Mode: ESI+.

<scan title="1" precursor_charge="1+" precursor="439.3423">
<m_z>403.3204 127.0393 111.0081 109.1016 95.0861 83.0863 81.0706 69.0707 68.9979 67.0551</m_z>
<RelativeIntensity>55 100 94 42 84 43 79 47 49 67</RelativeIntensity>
<ion>"" "C6H7O3+" "C5H3O3+" "C8H13+" "C7H11+" "C6H11+" "C6H9+" "C5H9+" "C3HO2+" "C5H7+"</ion>
</scan>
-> Ion C26H47O5+, likely [M+H]+ of C26H46O5; structure open. Confidence 0.99. Collision energy 27.5.
Ranked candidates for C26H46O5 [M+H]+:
  O=c1cc(O)cc(CC(O)CCCCCCCCCCCCCCCCCCCO)o1 (in silico) (0.11)
  not listed (0.89)

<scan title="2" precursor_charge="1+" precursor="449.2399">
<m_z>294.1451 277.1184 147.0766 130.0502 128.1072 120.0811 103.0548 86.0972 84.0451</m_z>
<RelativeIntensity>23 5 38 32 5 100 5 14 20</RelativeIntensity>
<ion>"C14H20N3O4+" "C14H17N2O4+" "C5H11N2O3+" "C5H8NO3+" "C7H14NO+" "C8H10N+" "C8H7+" "C5H12N+" "C4H6NO+"</ion>
</scan>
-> Ion C22H33N4O6+, likely [M+H]+ of C22H32N4O6; structure open. Likely class: Polypeptides. Confidence 1.00. Collision energy 27.5.
Ranked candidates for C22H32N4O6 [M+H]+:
  CC(=O)NC(CC(C)C)C(=O)NC(Cc1ccccc1)C(=O)NC(CCC(N)=O)C(=O)O (in silico) (0.18)
  CCC(C)C(NC(C)=O)C(=O)NC(Cc1ccccc1)C(=O)NC(CCC(N)=O)C(=O)O (in silico) (0.07)
  not listed (0.75)

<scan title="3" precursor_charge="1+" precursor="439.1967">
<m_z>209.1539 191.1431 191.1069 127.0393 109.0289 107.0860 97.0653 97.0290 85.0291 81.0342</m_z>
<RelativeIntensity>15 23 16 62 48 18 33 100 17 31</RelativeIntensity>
<ion>"C13H21O2+" "C13H19O+" "C12H15O2+" "C6H7O3+" "C6H5O2+" "C8H11+" "C6H9O+" "C5H5O2+" "C4H5O2+" "C5H5O+"</ion>
</scan>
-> Composition C22H31O9+; not identified further. Confidence 0.99. Collision energy 27.5.

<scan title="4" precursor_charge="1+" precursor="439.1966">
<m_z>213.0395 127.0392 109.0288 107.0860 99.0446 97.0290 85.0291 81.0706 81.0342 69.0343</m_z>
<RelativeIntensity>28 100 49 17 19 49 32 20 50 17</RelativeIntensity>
<ion>"C9H9O6+" "C6H7O3+" "C6H5O2+" "C8H11+" "C5H7O2+" "C5H5O2+" "C4H5O2+" "C6H9+" "C5H5O+" "C4H5O+"</ion>
</scan>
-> Composition C22H31O9+; not identified further. Confidence 0.98. Collision energy 27.5.

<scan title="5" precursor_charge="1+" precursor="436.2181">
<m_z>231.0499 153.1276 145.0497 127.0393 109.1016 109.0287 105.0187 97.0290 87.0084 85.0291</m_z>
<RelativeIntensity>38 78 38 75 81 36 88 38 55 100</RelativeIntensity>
<ion>"C9H11O7+" "C10H17O+" "C6H9O4+" "C6H7O3+" "C8H13+" "C6H5O2+" "C3H5O4+" "C5H5O2+" "C3H3O3+" "C4H5O2+"</ion>
</scan>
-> Ion C19H34NO10+, likely [M+NH4]+ of C19H30O10; structure open. Confidence 0.94. Collision energy 27.5.
Ranked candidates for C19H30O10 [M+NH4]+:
  CC(C)C1=CC(OC2OC(COC(=O)CC(=O)O)C(O)C(O)C2O)C(C)(O)CC1 (0.10)
  CC(C)C1=C(OC2OC(COC(=O)CC(=O)O)C(O)C(O)C2O)CC(C)(O)CC1 (0.04)
  not listed (0.86)

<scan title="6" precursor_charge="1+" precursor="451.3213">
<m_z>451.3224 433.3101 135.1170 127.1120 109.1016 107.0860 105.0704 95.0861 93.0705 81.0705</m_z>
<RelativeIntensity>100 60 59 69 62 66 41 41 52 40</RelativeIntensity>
<ion>"C30H43O3+ (precursor)" "C30H41O2+ (loss of H2O)" "C10H15+" "C8H15O+" "C8H13+" "C8H11+" "C8H9+" "C7H11+" "C7H9+" "C6H9+"</ion>
</scan>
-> Composition C30H43O3+; not identified further. Confidence 0.99. Collision energy 27.5.

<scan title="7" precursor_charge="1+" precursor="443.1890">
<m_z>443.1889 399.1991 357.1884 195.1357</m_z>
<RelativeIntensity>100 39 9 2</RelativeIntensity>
<ion>"C19H32NaO10+ (precursor)" "C18H32NaO8+ (loss of CO2)" "C16H30NaO7+ (loss of C3H2O3)" "C10H20NaO2+"</ion>
</scan>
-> Ion C19H32NaO10+, likely [M+Na]+ of C19H32O10; structure open. Confidence 0.98. Collision energy 27.5.

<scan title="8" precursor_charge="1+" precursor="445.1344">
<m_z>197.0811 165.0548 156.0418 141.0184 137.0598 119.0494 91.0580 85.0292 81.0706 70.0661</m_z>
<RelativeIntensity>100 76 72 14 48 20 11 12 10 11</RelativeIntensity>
<ion>"C10H13O4+" "C9H9O3+" "C7H8O4+•" "C6H5O4+" "C8H9O2+" "C8H7O+" "" "C4H5O2+" "C6H9+" ""</ion>
</scan>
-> C19H25O12+ fits the precursor and fragments; [M+H]+ of C19H24O12. Structure not assigned. Collision energy 27.5.

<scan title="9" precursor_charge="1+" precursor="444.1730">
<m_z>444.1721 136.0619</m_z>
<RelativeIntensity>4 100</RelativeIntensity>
<ion>"C17H26N5O9+ (precursor)" "C5H6N5+"</ion>
</scan>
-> Ion C17H26N5O9+, likely [M+H]+ of C17H25N5O9; structure open. Likely class: Purine nucleosides. Confidence 0.96. Collision energy 27.5.
Ranked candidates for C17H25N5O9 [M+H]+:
  COC1C(OC2OC(CO)C(O)C(O)C2O)C(CO)OC1n1cnc2c(N)ncnc21 (in silico) (0.05)
  COC1C(CO)OC(n2cnc3c(N)ncnc32)C1OC1OC(CO)C(O)C(O)C1O (in silico) (0.05)
  not listed (0.90)

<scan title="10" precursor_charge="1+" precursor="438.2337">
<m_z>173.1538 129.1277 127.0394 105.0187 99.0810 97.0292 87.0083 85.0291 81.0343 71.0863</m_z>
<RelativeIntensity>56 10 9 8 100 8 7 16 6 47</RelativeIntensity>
<ion>"C10H21O2+" "C8H17O+" "C6H7O3+" "C3H5O4+" "C6H11O+" "C5H5O2+" "C3H3O3+" "C4H5O2+" "C5H5O+" "C5H11+"</ion>
</scan>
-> Ion C19H36NO10+, likely [M+NH4]+ of C19H32O10; structure open. Confidence 0.98. Collision energy 27.5.

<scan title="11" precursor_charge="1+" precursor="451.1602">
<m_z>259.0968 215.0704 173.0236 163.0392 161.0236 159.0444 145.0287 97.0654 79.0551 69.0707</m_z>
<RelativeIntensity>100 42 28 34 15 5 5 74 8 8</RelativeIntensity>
<ion>"C15H15O4+" "C13H11O3+" "" "C9H7O3+" "C9H5O3+" "C10H7O2+" "C9H5O2+" "C6H9O+" "C6H7+" "C5H9+"</ion>
</scan>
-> Tentative composition C22H27O10+. Confidence 0.82. Collision energy 27.5.

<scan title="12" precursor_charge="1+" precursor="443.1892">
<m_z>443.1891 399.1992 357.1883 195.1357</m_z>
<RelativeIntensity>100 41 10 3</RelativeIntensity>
<ion>"C19H32NaO10+ (precursor)" "C18H32NaO8+ (loss of CO2)" "" "C10H20NaO2+"</ion>
</scan>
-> Ion C19H32NaO10+, likely [M+Na]+ of C19H32O10; structure open. Confidence 0.98. Collision energy 27.5.

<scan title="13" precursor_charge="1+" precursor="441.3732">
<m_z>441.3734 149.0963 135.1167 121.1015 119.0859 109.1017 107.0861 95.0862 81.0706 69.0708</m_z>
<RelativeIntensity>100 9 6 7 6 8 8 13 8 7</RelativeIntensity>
<ion>"C30H49O2+ (precursor)" "C10H13O+" "C10H15+" "C9H13+" "C9H11+" "C8H13+" "C8H11+" "C7H11+" "C6H9+" "C5H9+"</ion>
</scan>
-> Ion C30H49O2+, likely [M+H]+ of C30H48O2; structure open. Likely class: Prenol lipids. Confidence 0.81. Collision energy 27.5.
Ranked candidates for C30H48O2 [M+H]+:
  allobetulone, CC1(C)CCC23CCC4(C)C(CCC5C6(C)CCC(=O)C(C)(C)C6CCC54C)C2C1OC3 (0.08)
  Canophyllal, CC1C(=O)CCC2C1(C)CCC1C2(C)CCC2(C)C3CC(C)(C)CCC3(C=O)CCC12C (0.06)
  not listed (0.86)

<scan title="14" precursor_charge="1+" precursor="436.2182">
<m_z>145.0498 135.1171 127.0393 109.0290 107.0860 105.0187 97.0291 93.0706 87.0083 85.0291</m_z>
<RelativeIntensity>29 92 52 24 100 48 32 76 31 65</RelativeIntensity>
<ion>"C6H9O4+" "C10H15+" "C6H7O3+" "C6H5O2+" "C8H11+" "" "C5H5O2+" "C7H9+" "" "C4H5O2+"</ion>
</scan>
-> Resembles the [M+NH4]+ spectrum of 2-[(2E)-4-hydroxy-3,7-dimethylocta-2,6-dienoxy]-6-(hydroxymethyl)oxane-3,4,5-triol (CC(C)=CCC(O)C(C)=CCOC1OC(CO)C(O)C(O)C1O, m/z 350.2173); the precursor differs by +C3H2O3. Ion C19H34NO10+, neutral C19H30O10. The scaffold is a hypothesis. Collision energy 27.5.

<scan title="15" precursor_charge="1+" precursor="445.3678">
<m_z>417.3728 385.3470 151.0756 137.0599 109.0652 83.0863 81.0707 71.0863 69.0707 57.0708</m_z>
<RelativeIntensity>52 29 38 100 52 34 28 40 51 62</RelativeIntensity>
<ion>"C28H49O2+ (loss of CO)" "C27H45O+ (loss of C2H4O2)" "C9H11O2+" "C8H9O2+" "C7H9O+" "C6H11+" "C6H9+" "C5H11+" "C5H9+" "C4H9+"</ion>
</scan>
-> Composition C29H49O3+; not identified further. Likely class: Prenol lipids. Confidence 0.92. Collision energy 27.5.
Ranked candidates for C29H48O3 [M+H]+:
  CC(=O)Oc1cc(C)c2c(c1)CCC(C)(CCCC(C)CCCC(C)CCCC(C)C)O2 (0.12)
  Cc1c(C)c2c(c(C=O)c1O)CCC(C)(CCCC(C)CCCC(C)CCCC(C)C)O2 (0.08)
  not listed (0.80)

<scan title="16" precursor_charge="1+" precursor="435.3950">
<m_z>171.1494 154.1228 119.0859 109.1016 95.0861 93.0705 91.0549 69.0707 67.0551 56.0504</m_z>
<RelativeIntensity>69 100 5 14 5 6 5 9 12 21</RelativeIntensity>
<ion>"C9H19N2O+" "C9H16NO+" "C9H11+" "C8H13+" "C7H11+" "C7H9+" "C7H7+" "C5H9+" "C5H7+" "C3H6N+"</ion>
</scan>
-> Composition C27H51N2O2+; not identified further. Confidence 1.00. Collision energy 27.5.

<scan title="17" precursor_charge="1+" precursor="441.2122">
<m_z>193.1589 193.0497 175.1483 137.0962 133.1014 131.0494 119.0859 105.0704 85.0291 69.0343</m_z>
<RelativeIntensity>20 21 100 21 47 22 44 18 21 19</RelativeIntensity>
<ion>"C13H21O+" "C10H9O4+" "C13H19+" "C9H13O+" "C10H13+" "C9H7O+" "C9H11+" "C8H9+" "C4H5O2+" "C4H5O+"</ion>
</scan>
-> Composition C22H33O9+; not identified further. Confidence 0.97. Collision energy 27.5.

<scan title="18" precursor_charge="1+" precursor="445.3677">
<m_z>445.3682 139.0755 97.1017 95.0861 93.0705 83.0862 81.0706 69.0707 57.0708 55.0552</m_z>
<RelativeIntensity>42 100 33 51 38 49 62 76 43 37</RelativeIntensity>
<ion>"C29H49O3+ (precursor)" "C8H11O2+" "C7H13+" "C7H11+" "C7H9+" "C6H11+" "C6H9+" "C5H9+" "C4H9+" "C4H7+"</ion>
</scan>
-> Composition C29H49O3+; not identified further. Confidence 0.98. Collision energy 27.5.
Ranked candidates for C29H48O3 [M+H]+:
  Cc1c(C)c2c(c(C=O)c1O)CCC(C)(CCCC(C)CCCC(C)CCCC(C)C)O2 (0.08)
  CC(=CCC1=C(C)C(=O)C2(C)OC2(C)C1=O)CCCC(C)CCCC(C)CCCC(C)C (0.04)
  not listed (0.88)

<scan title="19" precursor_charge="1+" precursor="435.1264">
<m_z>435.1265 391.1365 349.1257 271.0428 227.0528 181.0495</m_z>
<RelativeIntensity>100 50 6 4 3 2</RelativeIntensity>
<ion>"C19H24NaO10+ (precursor)" "C18H24NaO8+ (loss of CO2)" "C16H22NaO7+ (loss of C3H2O3)" "C9H12NaO8+" "C8H12NaO6+" "C9H9O4+"</ion>
</scan>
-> Ion C19H24NaO10+, likely [M+Na]+ of C19H24O10; structure open. Confidence 0.97. Collision energy 27.5.
Ranked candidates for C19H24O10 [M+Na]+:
  C=CCc1ccc(OC2OC(COC(=O)CC(=O)O)C(O)C(O)C2O)c(OC)c1 (0.45)
  not listed (0.55)

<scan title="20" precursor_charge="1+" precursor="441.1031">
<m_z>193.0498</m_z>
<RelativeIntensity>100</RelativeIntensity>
<ion>"C10H9O4+"</ion>
</scan>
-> Ion C19H21O12+, likely [M+H]+ of C19H20O12; structure open. Confidence 0.98. Collision energy 27.5.

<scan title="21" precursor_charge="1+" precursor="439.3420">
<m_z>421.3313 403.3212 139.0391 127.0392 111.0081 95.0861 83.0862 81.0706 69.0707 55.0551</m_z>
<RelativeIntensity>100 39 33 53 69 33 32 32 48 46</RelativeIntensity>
<ion>"C26H45O4+ (loss of H2O)" "C26H43O3+ (loss of 2 H2O)" "C7H7O3+" "C6H7O3+" "C5H3O3+" "C7H11+" "C6H11+" "C6H9+" "C5H9+" "C4H7+"</ion>
</scan>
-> Ion C26H47O5+, likely [M+H]+ of C26H46O5; structure open. Likely class: Fatty Acyls. Confidence 0.98. Collision energy 27.5.
Ranked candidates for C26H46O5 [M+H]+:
  O=c1cc(O)cc(CC(O)CCCCCCCCCCCCCCCCCCCO)o1 (in silico) (0.11)
  not listed (0.89)

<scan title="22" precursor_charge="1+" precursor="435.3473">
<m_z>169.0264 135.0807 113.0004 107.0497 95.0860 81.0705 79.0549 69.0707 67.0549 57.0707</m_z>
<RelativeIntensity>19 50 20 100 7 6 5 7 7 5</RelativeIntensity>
<ion>"" "C9H11O+" "" "C7H7O+" "C7H11+" "C6H9+" "C6H7+" "C5H9+" "C5H7+" "C4H9+"</ion>
</scan>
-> Ion C27H47O4+, likely [M+H]+ of C27H46O4; structure open. Confidence 0.98. Collision energy 27.5.

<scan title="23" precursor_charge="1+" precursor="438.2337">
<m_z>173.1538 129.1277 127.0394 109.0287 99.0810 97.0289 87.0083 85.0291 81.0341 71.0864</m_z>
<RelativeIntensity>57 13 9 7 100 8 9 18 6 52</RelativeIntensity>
<ion>"C10H21O2+" "C8H17O+" "C6H7O3+" "C6H5O2+" "C6H11O+" "C5H5O2+" "C3H3O3+" "C4H5O2+" "C5H5O+" "C5H11+"</ion>
</scan>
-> Ion C19H36NO10+, likely [M+NH4]+ of C19H32O10; structure open. Confidence 0.98. Collision energy 27.5.

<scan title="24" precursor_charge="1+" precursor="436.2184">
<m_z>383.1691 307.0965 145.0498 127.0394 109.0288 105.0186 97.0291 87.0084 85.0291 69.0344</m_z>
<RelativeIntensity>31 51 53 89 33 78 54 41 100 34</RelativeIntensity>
<ion>"" "" "C6H9O4+" "C6H7O3+" "C6H5O2+" "C3H5O4+" "C5H5O2+" "C3H3O3+" "C4H5O2+" "C4H5O+"</ion>
</scan>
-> Ion C19H34NO10+, likely [M+NH4]+ of C19H30O10; structure open. Confidence 0.96. Collision energy 27.5.
Ranked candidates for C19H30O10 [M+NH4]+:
  CC(C)C1=CC(OC2OC(COC(=O)CC(=O)O)C(O)C(O)C2O)C(C)(O)CC1 (0.09)
  CC(C)C1=C(OC2OC(COC(=O)CC(=O)O)C(O)C(O)C2O)CC(C)(O)CC1 (0.06)
  not listed (0.85)

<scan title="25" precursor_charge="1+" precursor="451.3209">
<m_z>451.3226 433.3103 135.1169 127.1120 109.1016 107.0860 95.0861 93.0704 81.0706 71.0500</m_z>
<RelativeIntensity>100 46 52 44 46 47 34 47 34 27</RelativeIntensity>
<ion>"C30H43O3+ (precursor)" "C30H41O2+ (loss of H2O)" "C10H15+" "C8H15O+" "C8H13+" "C8H11+" "C7H11+" "C7H9+" "C6H9+" "C4H7O+"</ion>
</scan>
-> Composition C30H43O3+; not identified further. Confidence 0.99. Collision energy 27.5.

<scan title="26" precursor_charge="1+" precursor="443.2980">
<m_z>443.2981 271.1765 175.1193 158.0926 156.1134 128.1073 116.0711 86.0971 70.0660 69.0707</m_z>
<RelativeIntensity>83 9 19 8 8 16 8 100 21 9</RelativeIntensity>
<ion>"C20H39N6O5+ (precursor)" "C12H23N4O3+" "C6H15N4O2+" "C6H12N3O2+" "C7H14N3O+" "C7H14NO+" "C5H10NO2+" "C5H12N+" "C4H8N+" "C5H9+"</ion>
</scan>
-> Ion C20H39N6O5+, likely [M+H]+ of C20H38N6O5; structure open. Confidence 0.99. Collision energy 27.5.
Ranked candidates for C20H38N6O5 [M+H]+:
  Leupeptin acid, CC(=O)NC(CC(C)C)C(=O)NC(CC(C)C)C(=O)NC(CCCN=C(N)N)C(=O)O (0.30)
  not listed (0.70)

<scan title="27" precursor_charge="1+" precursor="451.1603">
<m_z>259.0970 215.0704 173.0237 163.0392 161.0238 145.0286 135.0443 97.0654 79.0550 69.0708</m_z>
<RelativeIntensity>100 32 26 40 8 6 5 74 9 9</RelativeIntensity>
<ion>"C15H15O4+" "C13H11O3+" "" "C9H7O3+" "C9H5O3+" "C9H5O2+" "C8H7O2+" "C6H9O+" "C6H7+" "C5H9+"</ion>
</scan>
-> Tentative composition C22H27O10+. Confidence 0.82. Collision energy 27.5.

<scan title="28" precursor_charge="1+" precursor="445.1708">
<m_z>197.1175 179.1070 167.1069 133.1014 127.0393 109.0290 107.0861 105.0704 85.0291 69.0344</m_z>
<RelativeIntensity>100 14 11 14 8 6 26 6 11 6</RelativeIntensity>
<ion>"C11H17O3+" "C11H15O2+" "C10H15O2+" "C10H13+" "C6H7O3+" "C6H5O2+" "C8H11+" "C8H9+" "C4H5O2+" "C4H5O+"</ion>
</scan>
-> Ion C20H29O11+, likely [M+H]+ of C20H28O11; structure open. Confidence 0.98. Collision energy 27.5.
Ranked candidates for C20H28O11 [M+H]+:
  CC1(C)CC(OC2OC(COC(=O)CC(=O)O)C(O)C(O)C2O)CC2(C)OC(=O)C=C12 (in silico) (0.11)
  not listed (0.89)

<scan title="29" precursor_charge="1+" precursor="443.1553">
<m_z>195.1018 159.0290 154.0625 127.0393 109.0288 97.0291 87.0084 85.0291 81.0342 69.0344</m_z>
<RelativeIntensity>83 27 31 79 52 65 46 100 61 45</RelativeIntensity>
<ion>"C11H15O3+" "C6H7O5+" "C8H10O3+•" "C6H7O3+" "C6H5O2+" "C5H5O2+" "C3H3O3+" "C4H5O2+" "C5H5O+" "C4H5O+"</ion>
</scan>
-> Ion C20H27O11+, likely [M+H]+ of C20H26O11; structure open. Confidence 0.91. Collision energy 27.5.

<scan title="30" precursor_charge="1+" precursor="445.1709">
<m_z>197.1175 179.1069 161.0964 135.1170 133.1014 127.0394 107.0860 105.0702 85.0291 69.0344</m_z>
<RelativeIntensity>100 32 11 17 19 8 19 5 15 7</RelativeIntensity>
<ion>"C11H17O3+" "C11H15O2+" "C11H13O+" "C10H15+" "C10H13+" "C6H7O3+" "C8H11+" "C8H9+" "C4H5O2+" "C4H5O+"</ion>
</scan>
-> Ion C20H29O11+, likely [M+H]+ of C20H28O11; structure open. Confidence 0.99. Collision energy 27.5.
Ranked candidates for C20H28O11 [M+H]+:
  CC1(C)CC(OC2OC(COC(=O)CC(=O)O)C(O)C(O)C2O)CC2(C)OC(=O)C=C12 (in silico) (0.11)
  not listed (0.89)

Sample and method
Species named by the depositors: Helianthus annuus
Acquired on: Q Exactive
Project: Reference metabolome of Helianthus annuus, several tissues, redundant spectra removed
